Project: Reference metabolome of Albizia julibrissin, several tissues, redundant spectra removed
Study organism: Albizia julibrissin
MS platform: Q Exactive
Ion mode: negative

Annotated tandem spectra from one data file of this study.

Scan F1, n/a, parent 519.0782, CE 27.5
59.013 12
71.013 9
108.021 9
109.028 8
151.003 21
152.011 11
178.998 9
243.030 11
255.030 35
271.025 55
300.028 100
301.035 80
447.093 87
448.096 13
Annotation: Likely formula C23H20O14 ([M-H]-, ion C23H19O14-). Class: Flavonoids.
Peaks:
  447.093 = C21H19O11-
  301.035 = C15H9O7-
  300.028 = C15H8O7-•
  243.030 = C13H7O5-

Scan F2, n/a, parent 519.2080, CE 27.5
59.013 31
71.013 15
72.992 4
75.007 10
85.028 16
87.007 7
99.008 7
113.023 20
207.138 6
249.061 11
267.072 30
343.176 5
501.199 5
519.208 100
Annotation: The ion is best explained as C23H26F3N8O3-.
Peaks:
  519.208 = C23H26F3N8O3- (precursor)
  501.199 = C23H24F3N8O2-
  267.072 = C8H10F3N4O3-
  249.061 = C8H8F3N4O2-
  113.023 = C3H3N3O2-•

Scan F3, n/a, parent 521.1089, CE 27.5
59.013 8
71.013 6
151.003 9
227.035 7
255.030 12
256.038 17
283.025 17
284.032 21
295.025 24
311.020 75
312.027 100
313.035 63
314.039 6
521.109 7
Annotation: Likely formula C27H22O11 ([M-H]-, ion C27H21O11-).
Peaks:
  521.109 = C27H21O11- (precursor)
  313.035 = C16H9O7-
  284.032 = C15H8O6-•
  256.038 = C14H8O5-•
  227.035 = C13H7O4-

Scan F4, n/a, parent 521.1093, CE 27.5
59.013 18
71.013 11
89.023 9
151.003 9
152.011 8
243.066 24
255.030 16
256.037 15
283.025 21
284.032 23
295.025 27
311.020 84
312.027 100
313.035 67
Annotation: Likely formula C27H22O11 ([M-H]-, ion C27H21O11-).
Peaks:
  313.035 = C16H9O7-
  284.032 = C15H8O6-•
  256.037 = C14H8O5-•
  243.066 = C14H11O4-

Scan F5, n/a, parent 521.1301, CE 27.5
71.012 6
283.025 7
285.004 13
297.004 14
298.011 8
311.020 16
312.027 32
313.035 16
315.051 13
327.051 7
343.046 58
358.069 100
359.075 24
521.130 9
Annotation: Likely formula C24H26O13 ([M-H]-, ion C24H25O13-).
Peaks:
  521.130 = C24H25O13- (precursor)
  358.069 = C18H14O8-•
  343.046 = C17H11O8-
  327.051 = C17H11O7-
  315.051 = C16H11O7-
  313.035 = C16H9O7-

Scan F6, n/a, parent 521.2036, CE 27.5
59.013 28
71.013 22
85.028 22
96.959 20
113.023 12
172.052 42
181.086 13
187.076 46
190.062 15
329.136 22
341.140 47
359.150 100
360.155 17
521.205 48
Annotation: Likely formula C26H34O11 ([M-H]-, ion C26H33O11-).
Ranked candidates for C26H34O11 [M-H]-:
  Isolariciresinol 9'-O-glucoside, COc1cc(C2c3cc(O)c(OC)cc3CC(CO)C2COC2OC(CO)C(O)C(O)C2O)ccc1O 0.14
  Isolariciresinol 9-O-glucoside, COc1cc(C2c3cc(O)c(OC)cc3CC(COC3OC(CO)C(O)C(O)C3O)C2CO)ccc1O 0.08
  other 0.78
Peaks:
  521.205 = C26H33O11- (precursor)
  359.150 = C20H23O6-
  341.140 = C20H21O5-
  187.076 = C12H11O2-
  181.086 = C10H13O3-

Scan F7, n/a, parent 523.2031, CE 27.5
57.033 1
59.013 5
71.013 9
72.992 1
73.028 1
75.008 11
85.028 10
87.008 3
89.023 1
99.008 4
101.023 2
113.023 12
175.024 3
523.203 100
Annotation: Unassigned.

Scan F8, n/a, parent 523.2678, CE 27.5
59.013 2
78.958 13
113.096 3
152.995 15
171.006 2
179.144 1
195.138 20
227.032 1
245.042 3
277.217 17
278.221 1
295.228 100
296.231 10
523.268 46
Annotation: Likely formula C24H45O10P ([M-H]-, ion C24H44O10P-). Class: Glycerophospholipids.
Peaks:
  523.268 = C24H44O10P- (precursor)
  295.228 = C18H31O3-
  277.217 = C18H29O2-
  195.138 = C12H19O2-
  152.995 = C3H6O5P-

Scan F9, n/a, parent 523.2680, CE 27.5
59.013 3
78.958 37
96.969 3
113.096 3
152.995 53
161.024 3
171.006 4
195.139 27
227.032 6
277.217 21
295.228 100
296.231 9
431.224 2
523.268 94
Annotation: Likely formula C24H45O10P ([M-H]-, ion C24H44O10P-). Class: Glycerophospholipids.
Peaks:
  523.268 = C24H44O10P- (precursor)
  295.228 = C18H31O3-
  277.217 = C18H29O2-
  227.032 = C6H12O7P-
  195.139 = C12H19O2-
  152.995 = C3H6O5P-

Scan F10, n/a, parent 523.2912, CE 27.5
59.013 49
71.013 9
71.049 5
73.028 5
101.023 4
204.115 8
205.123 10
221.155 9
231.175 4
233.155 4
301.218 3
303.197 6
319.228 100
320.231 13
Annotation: Likely formula C28H44O9 ([M-H]-, ion C28H43O9-). Class: Prenol lipids.
Peaks:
  319.228 = C20H31O3-
  303.197 = C19H27O3-
  233.155 = C15H21O2-
  221.155 = C14H21O2-
  205.123 = C13H17O2-

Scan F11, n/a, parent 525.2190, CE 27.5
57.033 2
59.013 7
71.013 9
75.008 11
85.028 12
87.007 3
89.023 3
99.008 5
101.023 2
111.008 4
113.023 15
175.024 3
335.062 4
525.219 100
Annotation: No annotation.

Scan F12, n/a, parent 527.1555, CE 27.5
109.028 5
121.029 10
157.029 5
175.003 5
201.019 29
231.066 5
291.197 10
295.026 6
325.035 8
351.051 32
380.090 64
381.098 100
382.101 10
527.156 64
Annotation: Likely formula C27H28O11 ([M-H]-, ion C27H27O11-).
Peaks:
  527.156 = C27H27O11- (precursor)
  381.098 = C21H17O7-
  380.090 = C21H16O7-•
  351.051 = C19H11O7-
  325.035 = C17H9O7-
  231.066 = C13H11O4-

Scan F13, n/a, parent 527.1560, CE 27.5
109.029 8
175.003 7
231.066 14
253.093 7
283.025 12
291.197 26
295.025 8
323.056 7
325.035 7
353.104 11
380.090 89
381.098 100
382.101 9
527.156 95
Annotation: Likely formula C27H28O11 ([M-H]-, ion C27H27O11-).
Peaks:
  527.156 = C27H27O11- (precursor)
  381.098 = C21H17O7-
  380.090 = C21H16O7-•
  353.104 = C20H17O6-
  325.035 = C17H9O7-
  323.056 = C18H11O6-
  253.093 = C9H17O8-
  231.066 = C13H11O4-

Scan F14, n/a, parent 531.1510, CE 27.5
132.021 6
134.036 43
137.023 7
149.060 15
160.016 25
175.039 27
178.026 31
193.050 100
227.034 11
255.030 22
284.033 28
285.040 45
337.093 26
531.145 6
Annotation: Likely formula C26H28O12 ([M-H]-, ion C26H27O12-). Class: Cinnamic acids and derivatives.
Peaks:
  531.145 = C26H27O12- (precursor)
  337.093 = C16H17O8-
  285.040 = C15H9O6-
  284.033 = C15H8O6-•
  227.034 = C13H7O4-
  193.050 = C10H9O4-
  178.026 = C9H6O4-•
  175.039 = C10H7O3-

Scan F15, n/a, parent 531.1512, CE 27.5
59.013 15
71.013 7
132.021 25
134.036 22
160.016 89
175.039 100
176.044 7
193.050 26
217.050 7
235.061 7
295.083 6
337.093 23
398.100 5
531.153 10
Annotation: The ion is C26H27O12-. Class: Cinnamic acids and derivatives.
Peaks:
  531.153 = C26H27O12- (precursor)
  337.093 = C16H17O8-
  295.083 = C14H15O7-
  235.061 = C12H11O5-
  217.050 = C12H9O4-
  193.050 = C10H9O4-
  175.039 = C10H7O3-
  134.036 = C8H6O2-•

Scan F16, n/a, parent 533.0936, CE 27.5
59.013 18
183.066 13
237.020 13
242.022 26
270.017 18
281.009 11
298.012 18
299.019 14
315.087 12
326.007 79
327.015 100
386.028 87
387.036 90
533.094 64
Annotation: Likely formula C24H22O14 ([M-H]-, ion C24H21O14-).
Peaks:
  533.094 = C24H21O14- (precursor)
  387.036 = C18H11O10-
  386.028 = C18H10O10-•
  315.087 = C17H15O6-
  183.066 = C9H11O4-

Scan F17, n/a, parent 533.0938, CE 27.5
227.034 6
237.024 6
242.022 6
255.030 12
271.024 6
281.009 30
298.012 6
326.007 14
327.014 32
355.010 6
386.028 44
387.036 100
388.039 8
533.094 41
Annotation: Likely formula C24H22O14 ([M-H]-, ion C24H21O14-).
Peaks:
  533.094 = C24H21O14- (precursor)
  387.036 = C18H11O10-
  386.028 = C18H10O10-•
  227.034 = C13H7O4-

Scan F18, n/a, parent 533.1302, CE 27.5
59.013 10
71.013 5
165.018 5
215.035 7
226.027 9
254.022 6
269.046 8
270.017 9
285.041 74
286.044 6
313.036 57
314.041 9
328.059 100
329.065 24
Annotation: Likely formula C25H26O13 ([M-H]-, ion C25H25O13-). Class: Flavonoids.
Peaks:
  328.059 = C17H12O7-•
  313.036 = C16H9O7-
  285.041 = C15H9O6-
  269.046 = C15H9O5-
  215.035 = C12H7O4-

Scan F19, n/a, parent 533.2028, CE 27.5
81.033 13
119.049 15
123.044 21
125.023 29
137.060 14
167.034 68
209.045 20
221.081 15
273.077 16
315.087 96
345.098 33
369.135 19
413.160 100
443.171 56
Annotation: The ion is C27H33O11-. Class: Linear 1,3-diarylpropanoids.
Peaks:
  443.171 = C24H27O8-
  413.160 = C23H25O7-
  369.135 = C21H21O6-
  345.098 = C18H17O7-
  315.087 = C17H15O6-
  273.077 = C15H13O5-
  221.081 = C12H13O4-
  209.045 = C10H9O5-
  167.034 = C8H7O4-

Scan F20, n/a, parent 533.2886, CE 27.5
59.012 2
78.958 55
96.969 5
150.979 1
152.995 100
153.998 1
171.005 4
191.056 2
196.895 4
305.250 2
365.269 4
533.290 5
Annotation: Likely formula C26H47O9P ([M-H]-, ion C26H46O9P-). Class: Glycerophospholipids.
Peaks:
  533.290 = C26H46O9P- (precursor)
  152.995 = C3H6O5P-

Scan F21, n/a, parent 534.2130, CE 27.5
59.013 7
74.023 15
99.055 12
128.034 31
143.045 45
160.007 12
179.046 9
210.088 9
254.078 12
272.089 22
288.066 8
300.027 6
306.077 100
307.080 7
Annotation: Likely formula C22H37N3O10S ([M-H]-, ion C22H36N3O10S-). Class: Carboxylic acids and derivatives.
Peaks:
  306.077 = C10H16N3O6S-
  272.089 = C10H14N3O6-
  254.078 = C10H12N3O5-
  210.088 = C9H12N3O3-
  179.046 = C8H7N2O3-
  160.007 = C5H6NO3S-
  143.045 = C5H7N2O3-
  128.034 = C5H6NO3-

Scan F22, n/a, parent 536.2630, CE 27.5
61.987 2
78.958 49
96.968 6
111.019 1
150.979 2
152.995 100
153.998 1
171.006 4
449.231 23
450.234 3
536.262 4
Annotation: Likely formula C24H44NO10P ([M-H]-, ion C24H43NO10P-). Class: Glycerophospholipids.
Peaks:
  536.262 = C24H43NO10P- (precursor)
  449.231 = C21H38O8P-
  171.006 = C3H8O6P-
  152.995 = C3H6O5P-

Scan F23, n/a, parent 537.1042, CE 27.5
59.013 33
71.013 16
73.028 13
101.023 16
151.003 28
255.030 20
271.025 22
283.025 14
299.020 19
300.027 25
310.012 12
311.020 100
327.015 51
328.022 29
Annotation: The ion is C27H21O12-.
Ranked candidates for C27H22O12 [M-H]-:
  COC(=O)CC(c1cc(OC)c2c(c1)OCO2)c1c(O)cc(O)c2c(=O)c(O)c(-c3ccc(O)c(O)c3)oc12 0.14
  other 0.86
Peaks:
  300.027 = C15H8O7-•

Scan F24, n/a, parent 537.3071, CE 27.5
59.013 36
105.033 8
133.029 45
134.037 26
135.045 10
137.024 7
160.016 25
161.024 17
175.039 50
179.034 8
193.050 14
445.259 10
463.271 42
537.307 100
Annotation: The ion is C29H45O9-.
Peaks:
  537.307 = C29H45O9- (precursor)
  463.271 = C26H39O7-
  445.259 = C26H37O6-
  193.050 = C10H9O4-
  179.034 = C9H7O4-
  175.039 = C10H7O3-
  161.024 = C9H5O3-
  137.024 = C7H5O3-
  135.045 = C8H7O2-
  134.037 = C8H6O2-•

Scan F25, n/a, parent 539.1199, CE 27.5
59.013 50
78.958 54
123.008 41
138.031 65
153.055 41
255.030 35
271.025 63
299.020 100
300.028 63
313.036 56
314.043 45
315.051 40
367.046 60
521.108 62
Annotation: The ion is C27H23O12-.
Peaks:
  521.108 = C27H21O11-
  367.046 = C19H11O8-
  315.051 = C16H11O7-
  314.043 = C16H10O7-•
  313.036 = C16H9O7-
  300.028 = C15H8O7-•

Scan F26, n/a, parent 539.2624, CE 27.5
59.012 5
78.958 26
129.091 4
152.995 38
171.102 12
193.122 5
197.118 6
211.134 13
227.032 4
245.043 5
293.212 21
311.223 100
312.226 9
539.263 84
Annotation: Likely formula C24H45O11P ([M-H]-, ion C24H44O11P-). Class: Glycerophospholipids.
Peaks:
  539.263 = C24H44O11P- (precursor)
  311.223 = C18H31O4-
  293.212 = C18H29O3-
  245.043 = C6H14O8P-
  211.134 = C12H19O3-
  197.118 = C11H17O3-
  171.102 = C9H15O3-

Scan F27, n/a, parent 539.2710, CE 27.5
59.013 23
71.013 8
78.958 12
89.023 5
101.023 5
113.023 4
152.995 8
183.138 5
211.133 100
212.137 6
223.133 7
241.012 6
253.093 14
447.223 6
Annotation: The ion is C24H43O13-.
Peaks:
  447.223 = C21H35O10-
  253.093 = C9H17O8-
  223.133 = C13H19O3-
  211.133 = C12H19O3-

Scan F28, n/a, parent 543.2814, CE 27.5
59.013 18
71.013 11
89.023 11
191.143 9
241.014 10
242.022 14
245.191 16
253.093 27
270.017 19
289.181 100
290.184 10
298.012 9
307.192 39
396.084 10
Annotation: The ion is C27H43O11-.
Peaks:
  307.192 = C18H27O4-
  289.181 = C18H25O3-
  253.093 = C9H17O8-
  245.191 = C17H25O-
  191.143 = C13H19O-

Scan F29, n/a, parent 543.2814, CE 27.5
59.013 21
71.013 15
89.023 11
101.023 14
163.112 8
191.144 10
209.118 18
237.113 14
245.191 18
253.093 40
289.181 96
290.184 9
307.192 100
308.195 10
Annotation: The ion is C27H43O11-.
Peaks:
  307.192 = C18H27O4-
  289.181 = C18H25O3-
  253.093 = C9H17O8-
  245.191 = C17H25O-
  237.113 = C13H17O4-
  209.118 = C12H17O3-
  191.144 = C13H19O-
  163.112 = C11H15O-

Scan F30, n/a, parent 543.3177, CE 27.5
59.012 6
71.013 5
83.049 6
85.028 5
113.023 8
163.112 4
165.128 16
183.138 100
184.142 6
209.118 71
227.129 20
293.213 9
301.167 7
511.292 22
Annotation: Likely formula C28H48O10 ([M-H]-, ion C28H47O10-).
Peaks:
  511.292 = C27H43O9-
  301.167 = C15H25O6-
  293.213 = C18H29O3-
  227.129 = C12H19O4-
  209.118 = C12H17O3-
  183.138 = C11H19O2-
  165.128 = C11H17O-

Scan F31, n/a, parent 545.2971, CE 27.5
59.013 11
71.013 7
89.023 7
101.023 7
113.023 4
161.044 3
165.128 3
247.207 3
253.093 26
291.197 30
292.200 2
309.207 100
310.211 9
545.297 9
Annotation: The ion is C27H45O11-.
Peaks:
  545.297 = C27H45O11- (precursor)
  309.207 = C18H29O4-
  291.197 = C18H27O3-
  253.093 = C9H17O8-

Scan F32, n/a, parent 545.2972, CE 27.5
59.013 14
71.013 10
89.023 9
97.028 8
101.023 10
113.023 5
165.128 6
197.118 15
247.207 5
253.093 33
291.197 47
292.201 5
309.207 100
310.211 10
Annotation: The ion is C27H45O11-.
Peaks:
  309.207 = C18H29O4-
  291.197 = C18H27O3-
  253.093 = C9H17O8-
  247.207 = C17H27O-
  197.118 = C11H17O3-
  165.128 = C11H17O-

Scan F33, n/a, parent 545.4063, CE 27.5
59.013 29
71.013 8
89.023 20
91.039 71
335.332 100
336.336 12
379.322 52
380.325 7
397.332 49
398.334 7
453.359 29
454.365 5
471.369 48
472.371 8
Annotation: The ion is C30H57O8-. Class: Glycerolipids.
Peaks:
  471.369 = C27H51O6-
  453.359 = C27H49O5-
  397.332 = C24H45O4-
  379.322 = C24H43O3-
  335.332 = C23H43O-
